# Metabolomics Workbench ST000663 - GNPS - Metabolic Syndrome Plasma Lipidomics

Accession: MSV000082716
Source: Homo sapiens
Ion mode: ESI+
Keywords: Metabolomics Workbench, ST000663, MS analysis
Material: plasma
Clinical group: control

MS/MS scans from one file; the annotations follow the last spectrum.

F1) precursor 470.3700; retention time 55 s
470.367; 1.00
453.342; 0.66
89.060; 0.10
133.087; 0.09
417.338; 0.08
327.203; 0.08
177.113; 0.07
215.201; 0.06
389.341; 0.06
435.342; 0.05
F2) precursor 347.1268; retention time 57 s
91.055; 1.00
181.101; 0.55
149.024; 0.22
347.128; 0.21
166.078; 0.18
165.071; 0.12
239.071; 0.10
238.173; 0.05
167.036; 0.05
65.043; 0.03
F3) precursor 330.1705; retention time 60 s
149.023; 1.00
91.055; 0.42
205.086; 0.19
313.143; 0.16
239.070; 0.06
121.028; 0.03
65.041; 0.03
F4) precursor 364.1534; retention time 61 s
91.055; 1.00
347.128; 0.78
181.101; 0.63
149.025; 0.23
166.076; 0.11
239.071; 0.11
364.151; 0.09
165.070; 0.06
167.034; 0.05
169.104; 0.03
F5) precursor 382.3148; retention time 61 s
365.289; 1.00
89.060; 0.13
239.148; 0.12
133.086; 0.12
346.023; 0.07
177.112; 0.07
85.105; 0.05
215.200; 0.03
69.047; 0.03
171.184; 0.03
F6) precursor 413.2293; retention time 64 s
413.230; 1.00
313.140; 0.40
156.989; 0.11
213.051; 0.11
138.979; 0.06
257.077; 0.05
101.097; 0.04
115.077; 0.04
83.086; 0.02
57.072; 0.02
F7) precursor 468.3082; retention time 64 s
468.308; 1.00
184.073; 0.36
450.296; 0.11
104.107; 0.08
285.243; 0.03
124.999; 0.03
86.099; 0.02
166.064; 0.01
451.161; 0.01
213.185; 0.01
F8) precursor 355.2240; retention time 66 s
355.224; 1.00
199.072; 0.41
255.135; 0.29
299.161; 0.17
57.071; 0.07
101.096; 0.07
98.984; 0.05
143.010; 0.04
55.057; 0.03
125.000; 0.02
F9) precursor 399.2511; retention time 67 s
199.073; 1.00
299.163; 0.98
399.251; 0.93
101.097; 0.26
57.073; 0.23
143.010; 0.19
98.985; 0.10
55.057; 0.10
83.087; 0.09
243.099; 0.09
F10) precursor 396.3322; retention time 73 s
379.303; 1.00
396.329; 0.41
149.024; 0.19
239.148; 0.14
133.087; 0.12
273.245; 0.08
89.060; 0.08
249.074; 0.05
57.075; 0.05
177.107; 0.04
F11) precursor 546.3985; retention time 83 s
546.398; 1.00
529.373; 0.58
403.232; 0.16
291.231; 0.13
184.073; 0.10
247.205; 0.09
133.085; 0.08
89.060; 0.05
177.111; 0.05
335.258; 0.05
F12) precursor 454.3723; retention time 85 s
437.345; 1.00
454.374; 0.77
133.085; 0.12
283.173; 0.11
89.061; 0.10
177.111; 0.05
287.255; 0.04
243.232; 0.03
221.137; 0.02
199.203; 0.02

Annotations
F1 (470.3700): C23H52NO8+; most likely C23H48O8 as [M+NH4]+. No structure assigned.
Structure candidates for C23H48O8 [M+NH4]+, most likely first: 0.45 CCCCCCCCCOCCOCCOCCOCCOCCOCCOCCO | 0.55 none of these
Peaks: 470.367 C23H52NO8+ precursor | 453.342 C23H49O8+ (NH3 lost) | 327.203 C14H31O8+ | 215.201 C13H27O2+ | 177.113 C8H17O4+ | 89.060 C4H9O2+
F2 (347.1268): Tentative: Dibenzyl phthalate (C22H18O4, [M+H]+), O=C(OCc1ccccc1)c1ccccc1C(=O)OCc1ccccc1, or a close isomer. Co-elutes with F4, which gives this ion as a fragment: possibly formed in the source.
Peaks: 347.128 C22H19O4+ precursor | 181.101 C14H13+ | 166.078 C13H10+• | 149.024 C8H5O3+ | 91.055 C7H7+
F3 (330.1705): [M+NH4]+ of C19H20O4: Benzyl butyl phthalate, CCCCOC(=O)c1ccccc1C(=O)OCc1ccccc1, or an isomer much like it. Likely class: Benzene and substituted derivatives.
Structure candidates for C19H20O4 [M+NH4]+, most likely first: 0.99 Benzyl butyl phthalate, CCCCOC(=O)c1ccccc1C(=O)OCc1ccccc1 | 0.01 none of these
Peaks: 313.143 C19H21O4+ (NH3 lost) | 205.086 C12H13O3+ | 149.023 C8H5O3+
F4 (364.1534): C22H22NO4+; most likely C22H18O4 as [M+NH4]+. No structure assigned.
Structure candidates for C22H18O4 [M+NH4]+, most likely first: 0.19 dibenzyl benzene-1,3-dicarboxylate, O=C(OCc1ccccc1)c1cccc(C(=O)OCc2ccccc2)c1 | 0.13 dibenzyl benzene-1,4-dicarboxylate, O=C(OCc1ccccc1)c1ccc(C(=O)OCc2ccccc2)cc1 | 0.04 Dibenzyl phthalate, O=C(OCc1ccccc1)c1ccccc1C(=O)OCc1ccccc1 | 0.64 none of these
Peaks: 364.151 C22H22NO4+ precursor | 347.128 C22H19O4+ (NH3 lost) | 239.071 C15H11O3+ | 181.101 C14H13+ | 167.034 C8H7O4+ | 165.070 C13H9+ | 91.055 C7H7+
F5 (382.3148): C19H44NO6+; most likely C19H40O6 as [M+NH4]+. No structure assigned.
Structure candidates for C19H40O6 [M+NH4]+, most likely first: 0.10 CC(C)CCCCCCOCCOCCOCCOCCOCCO | 0.06 3,6,9,12,15-Pentaoxatetracosan-1-ol, CCCCCCCCCOCCOCCOCCOCCOCCO | 0.06 CCC(C)CCCCCOCCOCCOCCOCCOCCO | 0.78 none of these
Peaks: 365.289 C19H41O6+ (NH3 lost) | 239.148 C10H23O6+ | 177.112 C8H17O4+ | 133.086 C6H13O3+ | 89.060 C4H9O2+
F6 (413.2293): C18H38O8P+; most likely C18H37O8P as [M+H]+. No structure assigned.
Structure candidates for C18H37O8P [M+H]+, most likely first: 0.17 CCCCOCCOP(=O)(OCCOCCCC)OCC(=O)OCCCC (in silico) | 0.83 none of these
Peaks: 413.230 C18H38O8P+ precursor | 313.140 C12H26O7P+ | 257.077 C8H18O7P+ | 156.989 C2H6O6P+ | 138.979 C2H4O5P+ | 101.097 C6H13O+ | 83.086 C6H11+
F7 (468.3082): Lipid: LPC 14:0 (C22H46NO7P, [M+H]+).
Peaks: 468.308 C22H47NO7P+ precursor | 450.296 C22H45NO6P+ (H2O lost) | 285.243 C17H33O3+ | 184.073 C5H15NO4P+ | 124.999 C2H6O4P+ | 104.107 C5H14NO+
F8 (355.2240): C16H36O6P+; most likely C16H35O6P as [M+H]+. No structure assigned.
Structure candidates for C16H35O6P [M+H]+, most likely first: 0.21 CCCCOCCOP(=O)(OCCCC)OCCOCCCC (in silico) | 0.79 none of these
Peaks: 355.224 C16H36O6P+ precursor | 299.161 C12H28O6P+ (C4H8 lost) | 255.135 C10H24O5P+ | 199.072 C6H16O5P+ | 143.010 C2H8O5P+ | 125.000 C2H6O4P+ | 101.096 C6H13O+ | 98.984 H4O4P+
F9 (399.2511): Neutral formula C18H39O7P ([M+H]+); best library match Tri(butoxyethyl)phosphate, SMILES CCCCOCCOP(=O)(OCCOCCCC)OCCOCCCC.
Peaks: 399.251 C18H40O7P+ precursor | 299.163 C12H28O6P+ | 243.099 C8H20O6P+ | 199.073 C6H16O5P+ | 143.010 C2H8O5P+ | 98.985 H4O4P+
F10 (396.3322): C20H46NO6+; most likely C20H42O6 as [M+NH4]+. No structure assigned.
Structure candidates for C20H42O6 [M+NH4]+, most likely first: 0.38 2-[2-[2-[2-(2-decoxyethoxy)ethoxy]ethoxy]ethoxy]ethanol, CCCCCCCCCCOCCOCCOCCOCCOCCO | 0.10 CCCCCCC(C)CCOCCOCCOCCOCCOCCO | 0.52 none of these
Peaks: 396.329 C20H46NO6+ precursor | 379.303 C20H43O6+ (NH3 lost) | 239.148 C10H23O6+ | 133.087 C6H13O3+ | 89.060 C4H9O2+
F11 (546.3985): C29H56NO8+; most likely C29H52O8 as [M+NH4]+. No structure assigned. (p = 0.99).
Structure candidates for C29H52O8 [M+NH4]+, most likely first: 0.31 CCCCCCC(C)(C)c1ccc(OCCOCCOCCOCCOCCOCCOCCO)cc1 | 0.15 CCCCCCCCCc1ccc(OCCOCCOCCOCCOCCOCCOCCO)cc1 | 0.05 CCC(C)CCC(CC)c1ccc(OCCOCCOCCOCCOCCOCCOCCO)cc1 | 0.04 CC(C)CCCCCCc1ccc(OCCOCCOCCOCCOCCOCCOCCO)cc1 | 0.45 none of these
Peaks: 546.398 C29H56NO8+ precursor | 529.373 C29H53O8+ (NH3 lost) | 403.232 C20H35O8+ | 291.231 C19H31O2+ | 247.205 C17H27O+ | 184.073 C9H12O4+•
F12 (454.3723): C23H52NO7+; most likely C23H48O7 as [M+NH4]+. No structure assigned. (p = 0.95).
Structure candidates for C23H48O7 [M+NH4]+, most likely first: 0.39 CCCCCCCCCCCOCCOCCOCCOCCOCCOCCO | 0.03 CCCCCCCCCC(C)OCCOCCOCCOCCOCCOCCO (in silico) | 0.58 none of these
Peaks: 454.374 C23H52NO7+ precursor | 437.345 C23H49O7+ (NH3 lost) | 283.173 C12H27O7+ | 133.085 C6H13O3+
